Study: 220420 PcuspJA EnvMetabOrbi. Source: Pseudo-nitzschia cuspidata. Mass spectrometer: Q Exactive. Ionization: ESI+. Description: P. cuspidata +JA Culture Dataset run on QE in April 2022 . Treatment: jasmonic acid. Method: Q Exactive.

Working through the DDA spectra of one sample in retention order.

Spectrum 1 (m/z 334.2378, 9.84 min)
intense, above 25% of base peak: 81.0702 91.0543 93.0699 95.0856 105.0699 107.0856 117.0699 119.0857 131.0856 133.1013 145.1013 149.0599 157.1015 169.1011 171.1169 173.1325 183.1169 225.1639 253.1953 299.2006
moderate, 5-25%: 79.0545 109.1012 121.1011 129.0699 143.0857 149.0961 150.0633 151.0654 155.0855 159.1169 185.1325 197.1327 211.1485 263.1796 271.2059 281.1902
Composition C20H32NO3+; not identified further.
Peak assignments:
  m/z 79.0545 C6H7+
  m/z 81.0702 C6H9+
  m/z 91.0543 C7H7+
  m/z 93.0699 C7H9+
  m/z 95.0856 C7H11+
  m/z 105.0699 C8H9+
  m/z 107.0856 C8H11+
  m/z 109.1012 C8H13+
  m/z 117.0699 C9H9+
  m/z 119.0857 C9H11+
  m/z 129.0699 C10H9+
  m/z 131.0856 C10H11+
  m/z 143.0857 C11H11+
  m/z 145.1013 C11H13+
  m/z 149.0599 C9H9O2+
  m/z 149.0961 C10H13O+
  m/z 155.0855 C12H11+
  m/z 157.1015 C12H13+
  m/z 169.1011 C13H13+
  m/z 171.1169 C13H15+
  m/z 173.1325 C13H17+
  m/z 183.1169 C14H15+
  m/z 185.1325 C14H17+
  m/z 225.1639 C17H21+
  m/z 253.1953 C19H25+
  m/z 263.1796 C20H23+
  m/z 271.2059 C19H27O+
  m/z 281.1902 C20H25O+
  m/z 299.2006 C20H27O2+

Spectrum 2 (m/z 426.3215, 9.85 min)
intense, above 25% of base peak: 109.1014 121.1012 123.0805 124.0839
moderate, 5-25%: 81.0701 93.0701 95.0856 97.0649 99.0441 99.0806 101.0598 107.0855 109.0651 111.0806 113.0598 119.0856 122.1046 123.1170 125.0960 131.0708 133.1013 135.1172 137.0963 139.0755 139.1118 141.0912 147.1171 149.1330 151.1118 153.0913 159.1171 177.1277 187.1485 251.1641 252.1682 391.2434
C24H44NO5+; most likely C24H40O5 as [M+NH4]+. No structure assigned.
Peak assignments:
  m/z 81.0701 C6H9+
  m/z 93.0701 C7H9+
  m/z 95.0856 C7H11+
  m/z 97.0649 C6H9O+
  m/z 99.0441 C5H7O2+
  m/z 99.0806 C6H11O+
  m/z 101.0598 C5H9O2+
  m/z 107.0855 C8H11+
  m/z 109.0651 C7H9O+
  m/z 109.1014 C8H13+
  m/z 111.0806 C7H11O+
  m/z 113.0598 C6H9O2+
  m/z 119.0856 C9H11+
  m/z 123.1170 C9H15+
  m/z 125.0960 C8H13O+
  m/z 131.0708 C6H11O3+
  m/z 135.1172 C10H15+
  m/z 139.0755 C8H11O2+
  m/z 139.1118 C9H15O+
  m/z 141.0912 C8H13O2+
  m/z 147.1171 C11H15+
  m/z 149.1330 C11H17+
  m/z 151.1118 C10H15O+
  m/z 153.0913 C9H13O2+
  m/z 177.1277 C12H17O+
  m/z 187.1485 C14H19+
  m/z 251.1641 C15H23O3+

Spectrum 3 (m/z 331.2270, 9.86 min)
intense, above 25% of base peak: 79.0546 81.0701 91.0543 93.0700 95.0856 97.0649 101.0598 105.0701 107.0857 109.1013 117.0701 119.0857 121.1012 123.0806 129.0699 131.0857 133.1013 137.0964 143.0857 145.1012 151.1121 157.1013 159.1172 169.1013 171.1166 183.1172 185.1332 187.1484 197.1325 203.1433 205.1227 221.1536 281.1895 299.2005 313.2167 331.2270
Composition C21H31O3+; not identified further.
Peak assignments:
  m/z 79.0546 C6H7+
  m/z 81.0701 C6H9+
  m/z 91.0543 C7H7+
  m/z 93.0700 C7H9+
  m/z 95.0856 C7H11+
  m/z 97.0649 C6H9O+
  m/z 101.0598 C5H9O2+
  m/z 105.0701 C8H9+
  m/z 107.0857 C8H11+
  m/z 109.1013 C8H13+
  m/z 117.0701 C9H9+
  m/z 119.0857 C9H11+
  m/z 129.0699 C10H9+
  m/z 131.0857 C10H11+
  m/z 143.0857 C11H11+
  m/z 145.1012 C11H13+
  m/z 151.1121 C10H15O+
  m/z 157.1013 C12H13+
  m/z 169.1013 C13H13+
  m/z 171.1166 C13H15+
  m/z 183.1172 C14H15+
  m/z 185.1332 C14H17+
  m/z 187.1484 C14H19+
  m/z 197.1325 C15H17+
  m/z 203.1433 C14H19O+
  m/z 205.1227 C13H17O2+
  m/z 221.1536 C14H21O2+
  m/z 281.1895 C20H25O+
  m/z 299.2005 C20H27O2+
  m/z 313.2167 C21H29O2+
  m/z 331.2270 C21H31O3+ (precursor)

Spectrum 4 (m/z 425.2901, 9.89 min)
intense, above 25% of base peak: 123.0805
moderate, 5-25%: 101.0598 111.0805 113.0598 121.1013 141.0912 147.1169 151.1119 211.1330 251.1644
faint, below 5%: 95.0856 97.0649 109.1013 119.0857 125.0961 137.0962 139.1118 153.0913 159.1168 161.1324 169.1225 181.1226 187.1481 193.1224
Composition C24H41O6+; not identified further.
Peak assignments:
  m/z 101.0598 C5H9O2+
  m/z 109.1013 C8H13+
  m/z 111.0805 C7H11O+
  m/z 113.0598 C6H9O2+
  m/z 119.0857 C9H11+
  m/z 125.0961 C8H13O+
  m/z 139.1118 C9H15O+
  m/z 141.0912 C8H13O2+
  m/z 147.1169 C11H15+
  m/z 151.1119 C10H15O+
  m/z 169.1225 C10H17O2+
  m/z 181.1226 C11H17O2+
  m/z 193.1224 C12H17O2+
  m/z 211.1330 C12H19O3+
  m/z 251.1644 C15H23O3+

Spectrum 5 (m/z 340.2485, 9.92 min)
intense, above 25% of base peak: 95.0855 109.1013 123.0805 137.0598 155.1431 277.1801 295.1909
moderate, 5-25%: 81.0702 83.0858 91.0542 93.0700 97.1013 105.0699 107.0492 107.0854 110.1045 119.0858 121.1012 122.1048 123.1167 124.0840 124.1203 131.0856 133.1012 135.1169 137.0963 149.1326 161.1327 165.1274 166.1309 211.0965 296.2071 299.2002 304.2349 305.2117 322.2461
C19H34NO4+; most likely C19H30O4 as [M+NH4]+. No structure assigned.
Peak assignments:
  m/z 81.0702 C6H9+
  m/z 83.0858 C6H11+
  m/z 91.0542 C7H7+
  m/z 93.0700 C7H9+
  m/z 95.0855 C7H11+
  m/z 97.1013 C7H13+
  m/z 105.0699 C8H9+
  m/z 107.0492 C7H7O+
  m/z 107.0854 C8H11+
  m/z 109.1013 C8H13+
  m/z 119.0858 C9H11+
  m/z 123.1167 C9H15+
  m/z 131.0856 C10H11+
  m/z 135.1169 C10H15+
  m/z 137.0598 C8H9O2+
  m/z 149.1326 C11H17+
  m/z 155.1431 C10H19O+
  m/z 161.1327 C12H17+
  m/z 165.1274 C11H17O+
  m/z 211.0965 C11H15O4+
  m/z 277.1801 C17H25O3+
  m/z 295.1909 C17H27O4+
  m/z 305.2117 C19H29O3+
Chance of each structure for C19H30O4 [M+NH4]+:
  8-Gingerol, CCCCCCCC(O)CC(=O)CCc1ccc(O)c(OC)c1 (16%)
  CCCCCCCCCC(=O)C(O)Cc1ccc(O)c(OC)c1 (4%)
  not listed (80%)

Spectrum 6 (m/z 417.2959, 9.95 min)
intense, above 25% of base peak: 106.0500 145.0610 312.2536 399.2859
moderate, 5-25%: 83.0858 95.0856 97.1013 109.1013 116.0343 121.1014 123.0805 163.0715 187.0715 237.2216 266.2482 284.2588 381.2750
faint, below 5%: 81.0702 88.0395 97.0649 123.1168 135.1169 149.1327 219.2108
C21H41N2O6+; most likely C21H40N2O6 as [M+H]+. No structure assigned. Class: Carboxylic acids and derivatives.
Peak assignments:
  m/z 81.0702 C6H9+
  m/z 83.0858 C6H11+
  m/z 95.0856 C7H11+
  m/z 97.1013 C7H13+
  m/z 106.0500 C3H8NO3+
  m/z 109.1013 C8H13+
  m/z 116.0343 C4H6NO3+
  m/z 123.1168 C9H15+
  m/z 145.0610 C5H9N2O3+
  m/z 163.0715 C5H11N2O4+
  m/z 187.0715 C7H11N2O4+
  m/z 237.2216 C16H29O+
  m/z 266.2482 C17H32NO+
  m/z 284.2588 C17H34NO2+
  m/z 312.2536 C18H34NO3+
  m/z 381.2750 C21H37N2O4+
  m/z 399.2859 C21H39N2O5+
Chance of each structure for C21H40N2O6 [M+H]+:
  CCCCCCCCCCCCCC(O)CC(=O)NCC(=O)NC(CO)C(=O)O (in silico) (15%)
  CC(C)CCCCCCCCCCC(O)CC(=O)NCC(=O)NC(CO)C(=O)O (in silico) (6%)
  not listed (79%)

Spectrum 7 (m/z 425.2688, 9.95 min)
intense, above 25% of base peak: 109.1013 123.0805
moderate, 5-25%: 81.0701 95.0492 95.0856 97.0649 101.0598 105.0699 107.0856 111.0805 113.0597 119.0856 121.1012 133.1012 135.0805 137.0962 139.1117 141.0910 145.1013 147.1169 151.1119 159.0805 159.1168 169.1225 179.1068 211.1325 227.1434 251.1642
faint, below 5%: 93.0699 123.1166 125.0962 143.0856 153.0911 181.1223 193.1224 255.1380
Ion formula probably C27H37O4+.
Peak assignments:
  m/z 81.0701 C6H9+
  m/z 93.0699 C7H9+
  m/z 95.0492 C6H7O+
  m/z 95.0856 C7H11+
  m/z 97.0649 C6H9O+
  m/z 101.0598 C5H9O2+
  m/z 105.0699 C8H9+
  m/z 107.0856 C8H11+
  m/z 109.1013 C8H13+
  m/z 111.0805 C7H11O+
  m/z 113.0597 C6H9O2+
  m/z 119.0856 C9H11+
  m/z 123.1166 C9H15+
  m/z 125.0962 C8H13O+
  m/z 135.0805 C9H11O+
  m/z 139.1117 C9H15O+
  m/z 141.0910 C8H13O2+
  m/z 143.0856 C11H11+
  m/z 145.1013 C11H13+
  m/z 147.1169 C11H15+
  m/z 151.1119 C10H15O+
  m/z 153.0911 C9H13O2+
  m/z 159.0805 C11H11O+
  m/z 169.1225 C10H17O2+
  m/z 179.1068 C11H15O2+
  m/z 181.1223 C11H17O2+
  m/z 193.1224 C12H17O2+
  m/z 211.1325 C12H19O3+
  m/z 227.1434 C16H19O+
  m/z 251.1642 C15H23O3+
  m/z 255.1380 C17H19O2+

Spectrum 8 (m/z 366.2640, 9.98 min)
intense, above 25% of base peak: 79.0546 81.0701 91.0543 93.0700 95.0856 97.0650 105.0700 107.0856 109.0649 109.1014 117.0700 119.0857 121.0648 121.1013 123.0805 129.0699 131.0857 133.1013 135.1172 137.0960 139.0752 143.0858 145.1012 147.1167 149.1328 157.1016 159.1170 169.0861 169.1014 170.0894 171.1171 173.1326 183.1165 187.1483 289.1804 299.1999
Level 3: related to the [M+NH4]+ ion of 7-hydroxy-1,4a-dimethyl-9-oxo-7-propan-2-yl-2,3,4,4b,5,6,10,10a-octahydrophenanthrene-1-carboxylic acid, CC(C)C1(O)C=C2C(=O)CC3C(C)(C(=O)O)CCCC3(C)C2CC1, with +CH2 (+14.0157 Da). Likely C21H32O4, observed as [M+NH4]+. Treat the relationship as a lead only.
Peak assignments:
  m/z 79.0546 C6H7+
  m/z 81.0701 C6H9+
  m/z 91.0543 C7H7+
  m/z 93.0700 C7H9+
  m/z 95.0856 C7H11+
  m/z 97.0650 C6H9O+
  m/z 105.0700 C8H9+
  m/z 107.0856 C8H11+
  m/z 109.0649 C7H9O+
  m/z 109.1014 C8H13+
  m/z 117.0700 C9H9+
  m/z 119.0857 C9H11+
  m/z 121.0648 C8H9O+
  m/z 129.0699 C10H9+
  m/z 131.0857 C10H11+
  m/z 135.1172 C10H15+
  m/z 143.0858 C11H11+
  m/z 145.1012 C11H13+
  m/z 147.1167 C11H15+
  m/z 157.1016 C12H13+
  m/z 169.1014 C13H13+
  m/z 171.1171 C13H15+
  m/z 173.1326 C13H17+
  m/z 183.1165 C14H15+
  m/z 187.1483 C14H19+

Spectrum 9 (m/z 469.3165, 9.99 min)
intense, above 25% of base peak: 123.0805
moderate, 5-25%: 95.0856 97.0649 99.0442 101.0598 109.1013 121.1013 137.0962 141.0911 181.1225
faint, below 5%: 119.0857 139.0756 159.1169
Ion formula probably C26H45O7+.
Peak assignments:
  m/z 95.0856 C7H11+
  m/z 97.0649 C6H9O+
  m/z 99.0442 C5H7O2+
  m/z 101.0598 C5H9O2+
  m/z 109.1013 C8H13+
  m/z 141.0911 C8H13O2+
  m/z 181.1225 C11H17O2+

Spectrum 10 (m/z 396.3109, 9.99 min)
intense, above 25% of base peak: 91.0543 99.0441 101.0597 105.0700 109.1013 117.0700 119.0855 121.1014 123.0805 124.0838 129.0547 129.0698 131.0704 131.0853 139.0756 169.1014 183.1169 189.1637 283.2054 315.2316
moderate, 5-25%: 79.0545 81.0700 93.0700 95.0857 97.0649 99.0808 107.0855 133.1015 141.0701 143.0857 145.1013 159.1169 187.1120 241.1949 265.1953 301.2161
Ion formula probably C23H42NO4+.
Peak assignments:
  m/z 79.0545 C6H7+
  m/z 81.0700 C6H9+
  m/z 91.0543 C7H7+
  m/z 93.0700 C7H9+
  m/z 95.0857 C7H11+
  m/z 97.0649 C6H9O+
  m/z 99.0441 C5H7O2+
  m/z 99.0808 C6H11O+
  m/z 101.0597 C5H9O2+
  m/z 105.0700 C8H9+
  m/z 107.0855 C8H11+
  m/z 109.1013 C8H13+
  m/z 117.0700 C9H9+
  m/z 119.0855 C9H11+
  m/z 129.0547 C6H9O3+
  m/z 129.0698 C10H9+
  m/z 131.0704 C6H11O3+
  m/z 131.0853 C10H11+
  m/z 139.0756 C8H11O2+
  m/z 141.0701 C11H9+
  m/z 143.0857 C11H11+
  m/z 145.1013 C11H13+
  m/z 169.1014 C13H13+
  m/z 183.1169 C14H15+
  m/z 187.1120 C13H15O+
  m/z 189.1637 C14H21+
  m/z 265.1953 C20H25+
  m/z 283.2054 C20H27O+
  m/z 301.2161 C20H29O2+
  m/z 315.2316 C21H31O2+

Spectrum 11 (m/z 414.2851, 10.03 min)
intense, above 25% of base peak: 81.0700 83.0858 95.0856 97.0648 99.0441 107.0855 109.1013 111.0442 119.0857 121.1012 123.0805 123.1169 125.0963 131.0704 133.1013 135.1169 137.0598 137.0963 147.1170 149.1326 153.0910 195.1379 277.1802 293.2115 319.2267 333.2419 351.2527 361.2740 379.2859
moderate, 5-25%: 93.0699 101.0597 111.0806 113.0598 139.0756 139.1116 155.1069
Ion formula probably C22H40NO6+.
Peak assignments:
  m/z 81.0700 C6H9+
  m/z 83.0858 C6H11+
  m/z 93.0699 C7H9+
  m/z 95.0856 C7H11+
  m/z 97.0648 C6H9O+
  m/z 99.0441 C5H7O2+
  m/z 101.0597 C5H9O2+
  m/z 107.0855 C8H11+
  m/z 109.1013 C8H13+
  m/z 111.0442 C6H7O2+
  m/z 111.0806 C7H11O+
  m/z 113.0598 C6H9O2+
  m/z 119.0857 C9H11+
  m/z 123.1169 C9H15+
  m/z 125.0963 C8H13O+
  m/z 131.0704 C6H11O3+
  m/z 135.1169 C10H15+
  m/z 137.0598 C8H9O2+
  m/z 139.0756 C8H11O2+
  m/z 139.1116 C9H15O+
  m/z 147.1170 C11H15+
  m/z 149.1326 C11H17+
  m/z 153.0910 C9H13O2+
  m/z 155.1069 C9H15O2+
  m/z 195.1379 C12H19O2+
  m/z 293.2115 C18H29O3+
  m/z 319.2267 C20H31O3+
  m/z 333.2419 C21H33O3+
  m/z 351.2527 C21H35O4+

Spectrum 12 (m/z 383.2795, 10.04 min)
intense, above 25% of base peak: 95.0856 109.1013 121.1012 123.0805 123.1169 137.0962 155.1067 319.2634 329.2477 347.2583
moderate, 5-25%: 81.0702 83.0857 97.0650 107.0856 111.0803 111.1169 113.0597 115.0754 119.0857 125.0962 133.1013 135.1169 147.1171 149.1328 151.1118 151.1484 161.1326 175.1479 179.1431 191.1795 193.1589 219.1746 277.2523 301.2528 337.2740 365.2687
Composition C22H39O5+; not identified further.
Peak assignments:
  m/z 81.0702 C6H9+
  m/z 83.0857 C6H11+
  m/z 95.0856 C7H11+
  m/z 97.0650 C6H9O+
  m/z 107.0856 C8H11+
  m/z 109.1013 C8H13+
  m/z 111.0803 C7H11O+
  m/z 111.1169 C8H15+
  m/z 113.0597 C6H9O2+
  m/z 115.0754 C6H11O2+
  m/z 119.0857 C9H11+
  m/z 123.1169 C9H15+
  m/z 125.0962 C8H13O+
  m/z 135.1169 C10H15+
  m/z 147.1171 C11H15+
  m/z 149.1328 C11H17+
  m/z 151.1118 C10H15O+
  m/z 151.1484 C11H19+
  m/z 155.1067 C9H15O2+
  m/z 161.1326 C12H17+
  m/z 175.1479 C13H19+
  m/z 179.1431 C12H19O+
  m/z 191.1795 C14H23+
  m/z 193.1589 C13H21O+
  m/z 219.1746 C15H23O+
  m/z 277.2523 C19H33O+
  m/z 301.2528 C21H33O+
  m/z 319.2634 C21H35O2+
  m/z 329.2477 C22H33O2+
  m/z 337.2740 C21H37O3+
  m/z 347.2583 C22H35O3+
  m/z 365.2687 C22H37O4+
